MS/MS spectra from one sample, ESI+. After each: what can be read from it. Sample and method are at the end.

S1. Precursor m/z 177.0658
{"ms2": [[177.0654, 100, "C9H9N2O2+ precursor"], [164.1628, 1], [160.0389, 15, "C9H6NO2+ (loss of NH3)"], [136.0614, 6], [132.0442, 20, "C8H6NO+ (loss of CH3NO)"], [104.0494, 16, "C7H6N+ (loss of C2H3NO2)"]]}
Result: Ion C9H9N2O2+, likely [M+H]+ of C9H8N2O2; structure open. RT 96 s.

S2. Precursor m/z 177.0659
{"ms2": [[177.0654, 100, "C9H9N2O2+ precursor"], [173.0707, 1], [160.0389, 14, "C9H6NO2+ (loss of NH3)"], [159.0549, 3, "C9H7N2O+ (loss of H2O)"], [151.8477, 1], [136.0614, 2], [135.0545, 1, "C7H7N2O+ (loss of C2H2O)"], [132.0441, 17, "C8H6NO+ (loss of CH3NO)"], [131.0601, 1, "C8H7N2+ (loss of CH2O2)"], [104.0493, 17, "C7H6N+ (loss of C2H3NO2)"], [80.0493, 1, "C5H6N+ (loss of C4H3NO2)"], [65.0566, 1], [51.0370, 1]]}
Result: Ion C9H9N2O2+, likely [M+H]+ of C9H8N2O2; structure open. RT 111 s.

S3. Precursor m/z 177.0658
{"ms2": [[177.0654, 100, "C9H9N2O2+ precursor"], [160.0390, 12, "C9H6NO2+ (loss of NH3)"], [159.0548, 3, "C9H7N2O+ (loss of H2O)"], [136.0613, 7], [132.0442, 17, "C8H6NO+ (loss of CH3NO)"], [131.0603, 2, "C8H7N2+ (loss of CH2O2)"], [119.0893, 14], [118.0860, 9], [104.0494, 16, "C7H6N+ (loss of C2H3NO2)"], [79.9078, 2], [75.0262, 2]]}
Result: Ion C9H9N2O2+, likely [M+H]+ of C9H8N2O2; structure open. RT 122 s.

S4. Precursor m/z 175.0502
{"ms2": [[175.0497, 100, "C9H7N2O2+ precursor"], [147.0550, 91, "C8H7N2O+ (loss of CO)"], [127.9250, 3], [120.0444, 4, "C7H6NO+ (loss of C2HNO)"], [119.0603, 12, "C7H7N2+ (loss of C2O2)"], [88.9478, 3], [80.0129, 4, "C4H2NO+ (loss of C5H5NO)"], [73.0622, 3], [65.0635, 3]]}
Result: Ion C9H7N2O2+, likely [M+H]+ of C9H6N2O2; structure open. RT 117 s.
Possible structures for C9H6N2O2 [M+H]+ (probability): Toluene diisocyanate, Cc1ccc(N=C=O)cc1N=C=O 28%; 5-[(E)-(5-oxopyrrol-2-ylidene)methyl]pyrrol-2-one, O=C1C=CC(C=C2C=CC(=O)N2)=N1 4%; 6-methylquinoxaline-5,8-dione, CC1=CC(=O)c2nccnc2C1=O 3%; other 65%

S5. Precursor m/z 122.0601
{"ms2": [[122.0598, 85, "C7H8NO+ precursor"], [118.0649, 3], [105.0446, 13], [95.0491, 100, "C6H7O+ (loss of HCN)"], [77.0385, 6, "C6H5+ (loss of CH3NO)"]]}
Result: The ion is C7H8NO+. RT 95 s.

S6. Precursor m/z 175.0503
{"ms2": [[175.0497, 100, "C9H7N2O2+ precursor"], [147.0549, 85, "C8H7N2O+ (loss of CO)"], [120.0441, 5, "C7H6NO+ (loss of C2HNO)"], [119.0601, 15, "C7H7N2+ (loss of C2O2)"], [112.0387, 2], [92.0493, 3], [80.0129, 3]]}
Result: The ion is C9H7N2O2+. RT 111 s.

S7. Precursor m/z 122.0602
{"ms2": [[122.0598, 92, "C7H8NO+ precursor"], [105.0445, 12], [95.0491, 100, "C6H7O+ (loss of HCN)"], [80.9476, 2], [77.0385, 11, "C6H5+ (loss of CH3NO)"]]}
Result: The ion is C7H8NO+. RT 111 s.

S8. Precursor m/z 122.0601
{"ms2": [[122.0598, 100, "C7H8NO+ precursor"], [105.0444, 7], [95.0491, 100, "C6H7O+ (loss of HCN)"], [93.0002, 3], [83.1042, 3], [80.9478, 3], [77.0383, 11, "C6H5+ (loss of CH3NO)"], [57.0815, 3]]}
Result: The ion is C7H8NO+. RT 122 s.

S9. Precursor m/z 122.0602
{"ms2": [[122.0598, 86, "C7H8NO+ precursor"], [118.0649, 4], [105.0446, 12], [95.0491, 100, "C6H7O+ (loss of HCN)"], [77.0386, 7, "C6H5+ (loss of CH3NO)"]]}
Result: The ion is C7H8NO+. RT 106 s.

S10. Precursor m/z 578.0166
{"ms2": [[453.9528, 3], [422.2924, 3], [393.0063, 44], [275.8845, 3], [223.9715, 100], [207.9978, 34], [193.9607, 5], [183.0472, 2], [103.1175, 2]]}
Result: No annotation. RT 88 s.

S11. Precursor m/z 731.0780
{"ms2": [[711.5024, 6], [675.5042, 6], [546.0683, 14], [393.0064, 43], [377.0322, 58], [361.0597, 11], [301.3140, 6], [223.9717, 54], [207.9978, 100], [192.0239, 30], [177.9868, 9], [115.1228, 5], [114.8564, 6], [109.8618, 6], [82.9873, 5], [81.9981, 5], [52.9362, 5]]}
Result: Unassigned. RT 90 s.

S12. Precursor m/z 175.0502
{"ms2": [[175.0497, 100, "C9H7N2O2+ precursor"], [147.0549, 88, "C8H7N2O+ (loss of CO)"], [124.0368, 3], [119.0604, 17, "C7H7N2+ (loss of C2O2)"], [108.0352, 4], [96.8908, 4], [64.9935, 3], [51.0359, 3]]}
Result: Ion C9H7N2O2+, likely [M+H]+ of C9H6N2O2; structure open. RT 129 s.
Possible structures for C9H6N2O2 [M+H]+ (probability): 8-aminoquinoline-5,6-dione, NC1=CC(=O)C(=O)c2cccnc21 11%; 4-aminoquinoline-5,6-dione, Nc1ccnc2c1C(=O)C(=O)C=C2 3%; 3-(1H-imidazol-2-yl)cyclohexa-3,5-diene-1,2-dione, O=C1C=CC=C(c2ncc[nH]2)C1=O 3%; other 83%

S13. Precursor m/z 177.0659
{"ms2": [[177.0654, 100, "C9H9N2O2+ precursor"], [160.0389, 13, "C9H6NO2+ (loss of NH3)"], [159.0549, 2, "C9H7N2O+ (loss of H2O)"], [154.1889, 1], [149.0704, 1], [136.0615, 2], [132.0442, 18, "C8H6NO+ (loss of CH3NO)"], [131.0602, 2, "C8H7N2+ (loss of CH2O2)"], [123.0240, 1], [114.8909, 1], [108.0441, 1, "C6H6NO+ (loss of C3H3NO)"], [104.0493, 18, "C7H6N+ (loss of C2H3NO2)"], [91.0904, 1], [90.9977, 1], [80.0493, 1, "C5H6N+ (loss of C4H3NO2)"], [67.9603, 1], [61.9187, 1]]}
Result: Ion C9H9N2O2+, likely [M+H]+ of C9H8N2O2; structure open. RT 106 s.

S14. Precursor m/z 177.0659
{"ms2": [[177.0654, 100, "C9H9N2O2+ precursor"], [160.0390, 13, "C9H6NO2+ (loss of NH3)"], [159.0551, 3, "C9H7N2O+ (loss of H2O)"], [136.0615, 4], [132.0441, 17, "C8H6NO+ (loss of CH3NO)"], [131.0602, 2, "C8H7N2+ (loss of CH2O2)"], [118.0858, 1], [113.9162, 1], [104.0494, 16, "C7H6N+ (loss of C2H3NO2)"]]}
Result: Ion C9H9N2O2+, likely [M+H]+ of C9H8N2O2; structure open. RT 116 s.

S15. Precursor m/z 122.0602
{"ms2": [[122.0599, 93, "C7H8NO+ precursor"], [105.0445, 10], [104.0703, 4], [95.0491, 100, "C6H7O+ (loss of HCN)"], [77.0384, 12, "C6H5+ (loss of CH3NO)"]]}
Result: The ion is C7H8NO+. RT 128 s.

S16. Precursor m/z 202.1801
{"ms2": [[202.1797, 100, "C11H24NO2+ precursor"], [181.0358, 4], [137.1510, 4], [136.8509, 4], [123.1165, 4, "C9H15+ (loss of C2H9NO2)"], [121.9335, 4], [118.9778, 4], [105.0698, 4], [102.0913, 89, "C5H12NO+"], [85.0647, 9, "C5H9O+"], [84.0806, 12, "C5H10N+"], [82.8758, 4], [81.0699, 4, "C6H9+"], [73.0753, 4], [69.9264, 4]]}
Result: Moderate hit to 4-Hydroxy-1-(2-hydroxyethyl)-2,2,6,6-tetramethylpiperidine, CC1(C)CC(O)CC(C)(C)N1CCO; C11H23NO2 as [M+H]+. The formula is firmer than the structure. RT 88 s.

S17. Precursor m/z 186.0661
{"ms2": [[186.0657, 100, "C10H8N3O+ precursor"], [167.9934, 2], [165.0255, 2], [159.0551, 3, "C9H7N2O+ (loss of HCN)"], [158.0712, 4, "C9H8N3+ (loss of CO)"], [158.0461, 2], [131.0600, 5, "C8H7N2+ (loss of C2HNO)"], [130.1588, 4], [116.0495, 2, "C8H6N+ (loss of C2H2N2O)"], [54.0110, 2]]}
Result: Ion C10H8N3O+, likely [M+H]+ of C10H7N3O; structure open. RT 102 s.

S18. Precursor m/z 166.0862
{"ms2": [[124.0870, 11], [120.0806, 100, "C8H10N+ (loss of CH2O2)"], [120.0441, 6], [107.0488, 3, "C7H7O+ (loss of C2H5NO)"], [103.0541, 27, "C8H7+ (loss of CH5NO2)"], [93.0697, 3, "C7H9+ (loss of C2H3NO2)"], [91.0541, 4, "C7H7+ (loss of C2H5NO2)"], [51.0764, 2]]}
Result: [M+H]+, C9H11NO2, NC(Cc1ccccc1)C(=O)O, Phenylalanine [level 2] Stereochemistry is not determined. RT 89 s.

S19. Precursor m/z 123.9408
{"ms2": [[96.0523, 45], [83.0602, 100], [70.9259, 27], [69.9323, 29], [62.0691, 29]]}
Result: No confident match or formula. RT 105 s.

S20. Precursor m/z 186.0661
{"ms2": [[186.0658, 100, "C10H8N3O+ precursor"], [179.1240, 2], [168.0555, 3, "C10H6N3+ (loss of H2O)"], [158.0707, 4, "C9H8N3+ (loss of CO)"], [131.0602, 3, "C8H7N2+ (loss of C2HNO)"], [99.1126, 2]]}
Result: Ion C10H8N3O+, likely [M+H]+ of C10H7N3O; structure open. RT 88 s.
Possible structures for C10H7N3O [M+H]+ (probability): 5-methyl-2-oxo-1H-1,6-naphthyridine-3-carbonitrile, Cc1nccc2[nH]c(=O)c(C#N)cc12 11%; O=c1[nH]ccc2c1[nH]c1cnccc12 6%; 3,6-dihydropyrazolo[4,5-f]quinolin-9-one, O=c1cc[nH]c2ccc3[nH]ncc3c12 3%; other 80%

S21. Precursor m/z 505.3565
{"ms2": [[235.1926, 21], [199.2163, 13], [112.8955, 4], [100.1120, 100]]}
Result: No confident match or formula. RT 125 s.

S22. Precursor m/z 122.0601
{"ms2": [[122.0598, 83, "C7H8NO+ precursor"], [118.0650, 5], [105.0446, 11], [104.0704, 2], [95.0491, 100, "C6H7O+ (loss of HCN)"], [77.0386, 5, "C6H5+ (loss of CH3NO)"]]}
Result: The ion is C7H8NO+. RT 90 s.

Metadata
Acquired on: Thermo Fusion
This injection: run type: standard; material: metabolite standards; method: positive ion mode
Data set: THSTI Mass Spectral Library for Metabolomics
